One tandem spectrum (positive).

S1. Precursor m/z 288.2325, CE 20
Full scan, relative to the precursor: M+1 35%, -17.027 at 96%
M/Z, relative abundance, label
159.1174, 464, C12H15+
213.1620, 460, C16H21+ (C3H9NO lost)
253.1960, 999, C19H25+ (H2O + NH3 lost)
271.2065, 647, C19H27O+ (NH3 lost)
Annotation: The ion is C19H30NO+. tR 79 s.

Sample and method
Species: Homo sapiens
Acquired on: Bruker Impact II QqTOF
Sample metadata: material: serum; clinical group: compensated NAFLD-related cirrhosis; method: HILIC; SeQuant ZIC-pHILIC Column; Bruker Impact II QqTOF; chromatography: HILIC; SeQuant ZIC-pHILIC Column
Dataset: Cirrhosis-related metabolomics study
